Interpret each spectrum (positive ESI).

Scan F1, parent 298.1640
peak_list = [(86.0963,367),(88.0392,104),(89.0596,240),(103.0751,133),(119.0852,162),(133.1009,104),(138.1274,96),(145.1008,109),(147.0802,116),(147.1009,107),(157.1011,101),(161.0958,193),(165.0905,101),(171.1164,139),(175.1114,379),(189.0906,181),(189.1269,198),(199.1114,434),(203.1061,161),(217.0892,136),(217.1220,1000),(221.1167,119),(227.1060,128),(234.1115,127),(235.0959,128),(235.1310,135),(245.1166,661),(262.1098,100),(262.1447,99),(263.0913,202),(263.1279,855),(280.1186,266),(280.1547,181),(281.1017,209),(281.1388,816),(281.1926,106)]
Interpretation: The ion is C15H24NO5+. Elutes at 4.2 min.
Fragment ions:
  m/z 89.0596 C4H9O2+
  m/z 103.0751 C5H11O2+ loss of C10H13NO3
  m/z 119.0852 C9H11+ loss of C6H13NO5
  m/z 147.0802 C10H11O+ loss of C5H13NO4
  m/z 147.1009 C7H15O3+ loss of C8H9NO2
  m/z 157.1011 C12H13+ loss of C3H11NO5
  m/z 161.0958 C11H13O+ loss of C4H11NO4
  m/z 165.0905 C10H13O2+ loss of C5H11NO3
  m/z 171.1164 C13H15+ loss of C2H9NO5
  m/z 175.1114 C12H15O+ loss of C3H9NO4
  m/z 189.0906 C12H13O2+ loss of C3H11NO3
  m/z 189.1269 C13H17O+ loss of C2H7NO4
  m/z 199.1114 C14H15O+ loss of CH9NO4
  m/z 203.1061 C13H15O2+ loss of C2H9NO3
  m/z 217.1220 C14H17O2+ loss of CH7NO3
  m/z 221.1167 C13H17O3+ loss of C2H7NO2
  m/z 227.1060 C15H15O2+ loss of H9NO3
  m/z 234.1115 C13H16NO3+ loss of C2H8O2
  m/z 235.0959 C13H15O4+ loss of C2H9NO
  m/z 245.1166 C15H17O3+ loss of 2 H2O + NH3
  m/z 263.1279 C15H19O4+ loss of H2O + NH3
  m/z 280.1547 C15H22NO4+ loss of H2O
  m/z 281.1388 C15H21O5+ loss of NH3

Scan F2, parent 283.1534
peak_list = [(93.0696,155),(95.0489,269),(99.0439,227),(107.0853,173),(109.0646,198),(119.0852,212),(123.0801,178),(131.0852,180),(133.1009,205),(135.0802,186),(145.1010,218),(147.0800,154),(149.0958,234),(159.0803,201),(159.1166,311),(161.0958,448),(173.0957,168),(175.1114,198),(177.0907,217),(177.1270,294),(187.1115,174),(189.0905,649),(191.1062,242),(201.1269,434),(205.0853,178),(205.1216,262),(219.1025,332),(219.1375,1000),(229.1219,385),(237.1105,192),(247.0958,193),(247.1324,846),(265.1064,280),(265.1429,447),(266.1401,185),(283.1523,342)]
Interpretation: Level 3: C15H22O5 | [M+H]+ | artemisinin or isomer | C1(C)C(=O)OC2OC3(C)CCC4C(C)CCC1C24OO3. (Prenol lipids). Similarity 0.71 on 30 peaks. Elutes at 4.2 min.
Fragment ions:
  m/z 93.0696 C7H9+ loss of C8H14O5
  m/z 107.0853 C8H11+ loss of C7H12O5
  m/z 109.0646 C7H9O+ loss of C8H14O4
  m/z 119.0852 C9H11+ loss of C6H12O5
  m/z 123.0801 C8H11O+ loss of C7H12O4
  m/z 131.0852 C10H11+ loss of C5H12O5
  m/z 135.0802 C9H11O+ loss of C6H12O4
  m/z 149.0958 C10H13O+ loss of C5H10O4
  m/z 159.1166 C12H15+ loss of C3H8O5
  m/z 161.0958 C11H13O+ loss of C4H10O4
  m/z 173.0957 C12H13O+ loss of C3H10O4
  m/z 177.0907 C11H13O2+ loss of C4H10O3
  m/z 177.1270 C12H17O+ loss of C3H6O4
  m/z 189.0905 C12H13O2+ loss of C3H10O3
  m/z 191.1062 C12H15O2+ loss of C3H8O3
  m/z 201.1269 C14H17O+ loss of CH6O4
  m/z 205.1216 C13H17O2+ loss of C2H6O3
  m/z 219.1375 C14H19O2+ loss of CH2O2 + H2O
  m/z 229.1219 C15H17O2+ loss of 3 H2O
  m/z 247.1324 C15H19O3+ loss of 2 H2O
  m/z 265.1429 C15H21O4+ loss of H2O
  m/z 283.1523 precursor

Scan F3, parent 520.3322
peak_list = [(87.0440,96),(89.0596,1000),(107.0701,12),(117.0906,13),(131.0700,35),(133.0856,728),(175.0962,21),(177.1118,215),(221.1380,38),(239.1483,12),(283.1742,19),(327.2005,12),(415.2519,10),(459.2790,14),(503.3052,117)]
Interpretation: Level 2: undecaethylene glycol | C22H46O12 | [M+NH4]+ | OCCOCCOCCOCCOCCOCCOCCOCCOCCOCCOCCO. (Organooxygen compounds). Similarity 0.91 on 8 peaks. Elutes at 4.2 min.
Fragment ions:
  m/z 87.0440 C4H7O2+
  m/z 89.0596 C4H9O2+
  m/z 131.0700 C6H11O3+
  m/z 175.0962 C8H15O4+
  m/z 177.1118 C8H17O4+
  m/z 221.1380 C10H21O5+
  m/z 503.3052 C22H47O12+ loss of NH3

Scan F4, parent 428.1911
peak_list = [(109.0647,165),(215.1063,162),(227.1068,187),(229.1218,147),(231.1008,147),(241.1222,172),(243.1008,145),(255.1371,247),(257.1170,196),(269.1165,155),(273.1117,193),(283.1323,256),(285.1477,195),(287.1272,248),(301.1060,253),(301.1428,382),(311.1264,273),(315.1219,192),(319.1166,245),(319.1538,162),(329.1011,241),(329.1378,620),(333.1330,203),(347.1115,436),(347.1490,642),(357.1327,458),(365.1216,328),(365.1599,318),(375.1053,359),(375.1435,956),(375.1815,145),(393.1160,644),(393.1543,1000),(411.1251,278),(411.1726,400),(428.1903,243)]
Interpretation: Likely formula C20H26O9 ([M+NH4]+, ion C20H30NO9+). Elutes at 4.2 min.
Fragment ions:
  m/z 109.0647 C7H9O+
  m/z 215.1063 C14H15O2+
  m/z 227.1068 C15H15O2+
  m/z 229.1218 C15H17O2+ loss of C5H13NO7
  m/z 231.1008 C14H15O3+ loss of C6H15NO6
  m/z 255.1371 C17H19O2+ loss of C3H11NO7
  m/z 269.1165 C17H17O3+ loss of C3H13NO6
  m/z 283.1323 C18H19O3+ loss of C2H11NO6
  m/z 285.1477 C18H21O3+ loss of C2H9NO6
  m/z 287.1272 C17H19O4+ loss of C3H11NO5
  m/z 301.1060 C17H17O5+ loss of C3H13NO4
  m/z 301.1428 C18H21O4+ loss of C2H9NO5
  m/z 311.1264 C19H19O4+ loss of CH11NO5
  m/z 315.1219 C18H19O5+ loss of C2H11NO4
  m/z 319.1166 C17H19O6+ loss of C3H11NO3
  m/z 319.1538 C18H23O5+ loss of C2H7NO4
  m/z 329.1011 C18H17O6+ loss of C2H13NO3
  m/z 329.1378 C19H21O5+ loss of CH9NO4
  m/z 333.1330 C18H21O6+ loss of C2H9NO3
  m/z 347.1115 C18H19O7+ loss of C2H11NO2
  m/z 347.1490 C19H23O6+ loss of CH7NO3
  m/z 357.1327 C20H21O6+ loss of H9NO3
  m/z 365.1216 C18H21O8+ loss of C2H9NO
  m/z 365.1599 C19H25O7+ loss of CH5NO2
  m/z 375.1435 C20H23O7+ loss of 2 H2O + NH3
  m/z 393.1543 C20H25O8+ loss of H2O + NH3
  m/z 428.1903 precursor

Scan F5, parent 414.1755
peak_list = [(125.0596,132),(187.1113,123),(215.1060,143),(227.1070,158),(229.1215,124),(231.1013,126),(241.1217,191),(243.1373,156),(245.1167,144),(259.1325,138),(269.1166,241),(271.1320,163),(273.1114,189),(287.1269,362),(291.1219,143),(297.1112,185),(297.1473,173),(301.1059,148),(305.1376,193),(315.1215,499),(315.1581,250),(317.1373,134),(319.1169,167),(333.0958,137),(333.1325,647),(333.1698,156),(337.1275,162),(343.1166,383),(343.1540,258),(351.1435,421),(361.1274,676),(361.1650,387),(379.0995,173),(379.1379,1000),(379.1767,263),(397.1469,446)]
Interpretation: Likely formula C19H24O9 ([M+NH4]+, ion C19H28NO9+). Elutes at 4.2 min.
Fragment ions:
  m/z 125.0596 C7H9O2+
  m/z 187.1113 C13H15O+
  m/z 215.1060 C14H15O2+ loss of C5H13NO7
  m/z 227.1070 C15H15O2+ loss of C4H13NO7
  m/z 229.1215 C15H17O2+ loss of C4H11NO7
  m/z 231.1013 C14H15O3+ loss of C5H13NO6
  m/z 241.1217 C16H17O2+ loss of C3H11NO7
  m/z 243.1373 C16H19O2+ loss of C3H9NO7
  m/z 245.1167 C15H17O3+ loss of C4H11NO6
  m/z 259.1325 C16H19O3+ loss of C3H9NO6
  m/z 269.1166 C17H17O3+ loss of C2H11NO6
  m/z 271.1320 C17H19O3+ loss of C2H9NO6
  m/z 273.1114 C16H17O4+ loss of C3H11NO5
  m/z 287.1269 C17H19O4+ loss of C2H9NO5
  m/z 291.1219 C16H19O5+ loss of C3H9NO4
  m/z 297.1112 C18H17O4+ loss of CH11NO5
  m/z 301.1059 C17H17O5+ loss of C2H11NO4
  m/z 305.1376 C17H21O5+ loss of C2H7NO4
  m/z 315.1215 C18H19O5+ loss of CH9NO4
  m/z 317.1373 C18H21O5+ loss of CH7NO4
  m/z 319.1169 C17H19O6+ loss of C2H9NO3
  m/z 333.0958 C17H17O7+ loss of C2H11NO2
  m/z 333.1325 C18H21O6+ loss of CH7NO3
  m/z 337.1275 C17H21O7+ loss of C2H7NO2
  m/z 343.1166 C19H19O6+ loss of H9NO3
  m/z 351.1435 C18H23O7+ loss of CH5NO2
  m/z 361.1274 C19H21O7+ loss of 2 H2O + NH3
  m/z 379.1379 C19H23O8+ loss of H2O + NH3
  m/z 397.1469 C19H25O9+ loss of NH3
